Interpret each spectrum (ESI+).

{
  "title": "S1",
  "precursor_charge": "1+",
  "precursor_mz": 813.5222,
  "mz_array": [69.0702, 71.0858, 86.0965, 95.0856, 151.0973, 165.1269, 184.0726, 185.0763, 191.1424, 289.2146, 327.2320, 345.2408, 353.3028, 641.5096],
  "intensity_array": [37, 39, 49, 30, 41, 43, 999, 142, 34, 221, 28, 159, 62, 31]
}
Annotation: No confident match or formula. Retention 22.8 min.

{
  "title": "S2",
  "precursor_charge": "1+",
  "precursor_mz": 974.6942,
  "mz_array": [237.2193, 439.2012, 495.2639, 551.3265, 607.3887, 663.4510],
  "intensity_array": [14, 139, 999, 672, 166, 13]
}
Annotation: Unassigned. Retention 22.9 min.

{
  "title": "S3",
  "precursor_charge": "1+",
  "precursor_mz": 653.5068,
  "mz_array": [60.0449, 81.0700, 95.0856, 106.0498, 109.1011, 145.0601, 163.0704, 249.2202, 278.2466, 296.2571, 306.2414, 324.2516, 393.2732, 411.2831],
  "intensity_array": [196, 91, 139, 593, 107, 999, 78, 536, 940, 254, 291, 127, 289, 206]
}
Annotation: Ion C37H69N2O7+, likely [M+H]+ of C37H68N2O7; structure open. Likely class: Carboxylic acids and derivatives. Retention 22.8 min.
Assigned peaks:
- 60.0449 = C2H6NO+
- 81.0700 = C6H9+
- 95.0856 = C7H11+
- 106.0498 = C3H8NO3+
- 109.1011 = C8H13+
- 145.0601 = C5H9N2O3+
- 163.0704 = C5H11N2O4+
- 249.2202 = C17H29O+
- 278.2466 = C18H32NO+
- 296.2571 = C18H34NO2+
- 306.2414 = C19H32NO2+
- 324.2516 = C19H34NO3+
- 393.2732 = C22H37N2O4+
- 411.2831 = C22H39N2O5+

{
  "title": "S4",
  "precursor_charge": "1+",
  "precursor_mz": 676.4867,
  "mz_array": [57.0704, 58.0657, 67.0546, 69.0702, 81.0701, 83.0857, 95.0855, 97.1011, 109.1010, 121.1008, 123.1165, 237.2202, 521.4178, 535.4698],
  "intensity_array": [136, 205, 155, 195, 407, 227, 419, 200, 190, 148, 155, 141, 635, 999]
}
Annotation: Composition C36H71NO8P+; not identified further. Likely class: Glycerophospholipids. Retention 22.8 min.
Assigned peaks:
- 57.0704 = C4H9+
- 58.0657 = C3H8N+
- 67.0546 = C5H7+
- 69.0702 = C5H9+
- 81.0701 = C6H9+
- 83.0857 = C6H11+
- 95.0855 = C7H11+
- 97.1011 = C7H13+
- 109.1010 = C8H13+
- 121.1008 = C9H13+
- 123.1165 = C9H15+
- 237.2202 = C16H29O+
- 521.4178 = C32H57O5+
- 535.4698 = C34H63O4+

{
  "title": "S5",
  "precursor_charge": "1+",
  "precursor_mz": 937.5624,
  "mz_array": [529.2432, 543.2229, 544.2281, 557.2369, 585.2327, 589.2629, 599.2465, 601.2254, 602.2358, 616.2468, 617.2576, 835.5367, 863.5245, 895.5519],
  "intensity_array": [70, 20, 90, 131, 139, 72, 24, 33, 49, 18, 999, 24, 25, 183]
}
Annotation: Unassigned. Retention 22.8 min.

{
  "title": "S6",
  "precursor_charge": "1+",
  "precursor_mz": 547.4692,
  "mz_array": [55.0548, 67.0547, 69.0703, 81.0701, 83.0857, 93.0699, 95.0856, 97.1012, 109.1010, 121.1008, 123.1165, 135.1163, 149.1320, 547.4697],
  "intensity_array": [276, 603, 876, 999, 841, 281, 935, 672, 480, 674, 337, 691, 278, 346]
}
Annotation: Composition C35H63O4+; not identified further. Likely class: Glycerolipids. Retention 22.8 min.
Assigned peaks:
- 55.0548 = C4H7+
- 67.0547 = C5H7+
- 69.0703 = C5H9+
- 81.0701 = C6H9+
- 83.0857 = C6H11+
- 93.0699 = C7H9+
- 95.0856 = C7H11+
- 97.1012 = C7H13+
- 109.1010 = C8H13+
- 121.1008 = C9H13+
- 123.1165 = C9H15+
- 135.1163 = C10H15+
- 149.1320 = C11H17+
- 547.4697 = C35H63O4+ (precursor)

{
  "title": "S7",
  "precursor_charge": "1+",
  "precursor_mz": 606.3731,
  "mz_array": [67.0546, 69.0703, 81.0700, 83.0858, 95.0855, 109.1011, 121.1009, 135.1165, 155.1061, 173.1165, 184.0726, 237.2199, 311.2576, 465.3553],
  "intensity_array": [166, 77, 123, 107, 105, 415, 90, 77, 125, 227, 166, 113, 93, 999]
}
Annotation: Composition C30H57NO9P+; not identified further. Likely class: Glycerophospholipids. Retention 22.8 min.
Assigned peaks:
- 67.0546 = C5H7+
- 69.0703 = C5H9+
- 81.0700 = C6H9+
- 83.0858 = C6H11+
- 95.0855 = C7H11+
- 109.1011 = C8H13+
- 121.1009 = C9H13+
- 135.1165 = C10H15+
- 155.1061 = C9H15O2+
- 173.1165 = C9H17O3+
- 184.0726 = C5H15NO4P+
- 311.2576 = C19H35O3+
- 465.3553 = C28H49O5+

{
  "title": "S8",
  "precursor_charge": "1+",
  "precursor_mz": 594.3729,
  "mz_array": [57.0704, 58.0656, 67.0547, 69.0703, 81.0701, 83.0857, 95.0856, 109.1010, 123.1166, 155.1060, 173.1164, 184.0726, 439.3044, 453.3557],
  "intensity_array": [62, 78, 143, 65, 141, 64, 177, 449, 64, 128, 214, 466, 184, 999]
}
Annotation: Composition C29H57NO9P+; not identified further. Likely class: Glycerophospholipids. Retention 22.9 min.
Assigned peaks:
- 57.0704 = C4H9+
- 58.0656 = C3H8N+
- 67.0547 = C5H7+
- 69.0703 = C5H9+
- 81.0701 = C6H9+
- 83.0857 = C6H11+
- 95.0856 = C7H11+
- 109.1010 = C8H13+
- 123.1166 = C9H15+
- 155.1060 = C9H15O2+
- 173.1164 = C9H17O3+
- 184.0726 = C5H15NO4P+
- 439.3044 = C25H43O6+
- 453.3557 = C27H49O5+

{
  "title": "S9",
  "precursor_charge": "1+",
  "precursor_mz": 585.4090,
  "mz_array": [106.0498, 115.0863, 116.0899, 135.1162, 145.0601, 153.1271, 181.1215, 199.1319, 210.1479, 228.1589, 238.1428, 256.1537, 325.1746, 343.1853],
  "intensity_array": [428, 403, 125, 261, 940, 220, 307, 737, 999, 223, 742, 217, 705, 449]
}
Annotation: Ion C31H57N2O8+, likely [M+H]+ of C31H56N2O8; structure open. Likely class: Carboxylic acids and derivatives. Retention 22.9 min.
Assigned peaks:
- 106.0498 = C3H8NO3+
- 115.0863 = C5H11N2O+
- 135.1162 = C10H15+
- 145.0601 = C5H9N2O3+
- 153.1271 = C10H17O+
- 181.1215 = C11H17O2+
- 199.1319 = C11H19O3+
- 210.1479 = C12H20NO2+
- 228.1589 = C12H22NO3+
- 238.1428 = C13H20NO3+
- 256.1537 = C13H22NO4+
- 325.1746 = C16H25N2O5+
- 343.1853 = C16H27N2O6+

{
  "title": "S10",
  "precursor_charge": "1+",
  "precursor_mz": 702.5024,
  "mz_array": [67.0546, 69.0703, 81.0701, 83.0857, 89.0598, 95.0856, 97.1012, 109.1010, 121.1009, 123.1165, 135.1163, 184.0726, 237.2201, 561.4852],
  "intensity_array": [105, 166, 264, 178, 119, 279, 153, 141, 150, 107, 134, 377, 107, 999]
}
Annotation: Composition C38H73NO8P+; not identified further. Likely class: Glycerophospholipids. Retention 22.9 min.
Assigned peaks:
- 67.0546 = C5H7+
- 69.0703 = C5H9+
- 81.0701 = C6H9+
- 83.0857 = C6H11+
- 95.0856 = C7H11+
- 97.1012 = C7H13+
- 109.1010 = C8H13+
- 121.1009 = C9H13+
- 123.1165 = C9H15+
- 135.1163 = C10H15+
- 184.0726 = C5H15NO4P+
- 237.2201 = C16H29O+
- 561.4852 = C36H65O4+

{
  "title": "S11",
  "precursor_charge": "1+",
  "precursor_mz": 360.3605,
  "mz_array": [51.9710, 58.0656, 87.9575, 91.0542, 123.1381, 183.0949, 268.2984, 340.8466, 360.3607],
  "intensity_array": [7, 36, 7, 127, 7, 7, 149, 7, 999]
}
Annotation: Composition C25H46N+; not identified further. Likely class: Benzene and substituted derivatives. Retention 22.8 min.
Assigned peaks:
- 58.0656 = C3H8N+
- 91.0542 = C7H7+
- 268.2984 = C18H38N+
- 360.3607 = C25H46N+ (precursor)

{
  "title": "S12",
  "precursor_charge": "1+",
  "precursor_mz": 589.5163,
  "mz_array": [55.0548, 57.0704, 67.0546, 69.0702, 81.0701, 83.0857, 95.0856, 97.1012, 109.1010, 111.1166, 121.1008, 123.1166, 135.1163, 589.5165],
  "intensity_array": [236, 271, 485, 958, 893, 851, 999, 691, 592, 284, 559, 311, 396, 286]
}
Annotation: Composition C38H69O4+; not identified further. Likely class: Glycerolipids. Retention 22.8 min.
Assigned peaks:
- 55.0548 = C4H7+
- 57.0704 = C4H9+
- 67.0546 = C5H7+
- 69.0702 = C5H9+
- 81.0701 = C6H9+
- 83.0857 = C6H11+
- 95.0856 = C7H11+
- 97.1012 = C7H13+
- 109.1010 = C8H13+
- 111.1166 = C8H15+
- 121.1008 = C9H13+
- 123.1166 = C9H15+
- 135.1163 = C10H15+
- 589.5165 = C38H69O4+ (precursor)

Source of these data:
Sample origin: Lutibacter flavus
MS platform: Q Exactive Plus
Preparation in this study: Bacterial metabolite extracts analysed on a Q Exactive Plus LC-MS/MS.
Material: bacterial metabolite extract
Setting: Wadden Sea isolate
Data set: microbeMASST submission MPI Bremen
Repository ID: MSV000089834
